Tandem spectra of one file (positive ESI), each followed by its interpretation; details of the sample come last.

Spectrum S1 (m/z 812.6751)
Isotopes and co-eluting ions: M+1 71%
81.0703 43 C6H9+
93.0702 20 C7H9+
95.0858 37 C7H11+
107.0857 20 C8H11+
109.1012 23 C8H13+
121.1012 27 C9H13+
135.1166 18 C10H15+
163.1478 24 C12H19+
184.0729 65
261.2208 16 C18H29O+
337.2727 37
341.3043 23 C21H41O3+
515.4084 70 C33H55O4+
517.4240 73 C33H57O4+
545.4552 22 C35H61O4+
597.4866 100 C39H65O4+
599.5031 18 C39H67O4+
627.5338 44 C41H71O4+
Assignment: [M+NH4]+ of TG 48:6, C51H86O6 (rule-based lipid annotation). Sum composition; the individual chains are not resolved. Retention time: 845 s. Energy setting: 25.

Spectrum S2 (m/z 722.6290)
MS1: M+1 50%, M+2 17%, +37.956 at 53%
81.0703 13 C6H9+
83.0860 6 C6H11+
85.0651 15 C5H9O+
85.1014 5 C6H13+
88.1123 5 C5H14N+
95.0858 15 C7H11+
97.1014 7 C7H13+
102.1276 4 C6H16N+
109.1012 8 C8H13+
121.1008 5 C9H13+
123.1171 7 C9H15+
263.2371 9 C18H31O+
421.3302 100 C26H45O4+
423.3452 38
425.3615 93 C26H49O4+
449.3624 11 C28H49O4+
575.5013 9
603.5340 89 C39H71O4+
Assignment: Lipid: TG 41:2 (C44H80O6, [M+NH4]+). Retention time: 845 s. Energy setting: 25.

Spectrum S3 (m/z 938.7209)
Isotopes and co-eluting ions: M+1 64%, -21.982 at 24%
79.0546 63 C6H7+
81.0702 92 C6H9+
91.0545 81 C7H7+
93.0702 81 C7H9+
95.0858 100 C7H11+
105.0699 56 C8H9+
107.0856 49 C8H11+
109.1012 55 C8H13+
117.0698 48 C9H9+
119.0854 64 C9H11+
121.1010 60 C9H13+
131.0853 59 C10H11+
133.1010 58 C10H13+
145.1007 44 C11H13+
159.1167 43 C12H15+
161.1320 49 C12H17+
593.4555 82 C39H61O4+
619.4702 69
Assignment: The ion is C61H96NO6+. Likely class: Glycerolipids. Retention time: 847 s. Energy setting: 25.

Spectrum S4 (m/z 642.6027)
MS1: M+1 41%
81.0703 4 C6H9+
83.0862 3
85.1014 4
95.0858 5 C7H11+
97.1016 3
109.1012 3
123.1168 3
267.2679 4
285.2789 2
301.2126 2
341.3038 100
607.5652 56 C39H75O4+
Assignment: DG 18:0_18:0, C39H76O5, [M+NH4]+; diacylglycerol by its class-specific fragments. Retention time: 847 s. Energy setting: 25.

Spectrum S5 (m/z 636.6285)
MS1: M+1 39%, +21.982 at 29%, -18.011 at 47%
81.0701 3
83.0856 3
95.0859 3
97.1010 2
109.1009 3
121.1008 2
250.2521 10
252.2682 10 C17H34N+
264.2677 100
268.2983 9
269.3023 11
270.3044 4
282.2778 15
337.2724 19
339.2881 21
600.6076 4 C41H78NO+
601.5172 17
618.6300 20
Assignment: Level 3: Cer 18:1;O2/23:0 | C41H81NO3 | [M+H]+. Double-bond positions are not determined. Retention time: 847 s. Energy setting: 25.

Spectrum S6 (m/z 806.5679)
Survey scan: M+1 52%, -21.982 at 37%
86.0968 5 C5H12N+
102.1279 3
124.9998 2
184.0729 100 C5H15NO4P+
806.5621 5 C46H81NO8P+ precursor
Assignment: Lipid PC 38:6 (C46H80NO8P, [M+H]+); chains and positions are not fixed. Retention time: 847 s. Energy setting: 25.

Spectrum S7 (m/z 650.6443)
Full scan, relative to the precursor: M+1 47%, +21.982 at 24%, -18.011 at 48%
252.2677 9
264.2678 100
278.2832 3
282.2782 17
368.3863 2
614.6218 5
632.6334 15 C42H82NO2+
Assignment: Cer 18:1;O2/24:0, C42H83NO3, [M+H]+; ceramide by its class-specific fragments. Retention time: 847 s. Energy setting: 25.

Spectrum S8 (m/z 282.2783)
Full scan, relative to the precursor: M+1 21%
81.0702 9 C6H9+
83.0859 10 C6H11+
95.0858 8 C7H11+
97.0648 3 C6H9O+
97.1015 13 C7H13+
100.0756 6 C5H10NO+
107.0854 4 C8H11+
109.1010 6 C8H13+
111.1166 6 C8H15+
114.0915 7 C6H12NO+
121.1011 7 C9H13+
123.1165 4 C9H15+
128.1069 4 C7H14NO+
135.1164 7 C10H15+
149.1321 6 C11H17+
247.2417 16 C18H31+
265.2515 16
282.2781 100 C18H36NO+ precursor
Assignment: The ion is C18H36NO+. Retention time: 847 s. Energy setting: 25.

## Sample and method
Species: Mus musculus
Acquired on: Thermo Q Exactive Plus Orbitrap
Time: 3 h NAC
Treatment: 24 h fasting then N-acetylcysteine
Method: positive mode, reversed phase C18
Material: liver
Genotype: wild type
Data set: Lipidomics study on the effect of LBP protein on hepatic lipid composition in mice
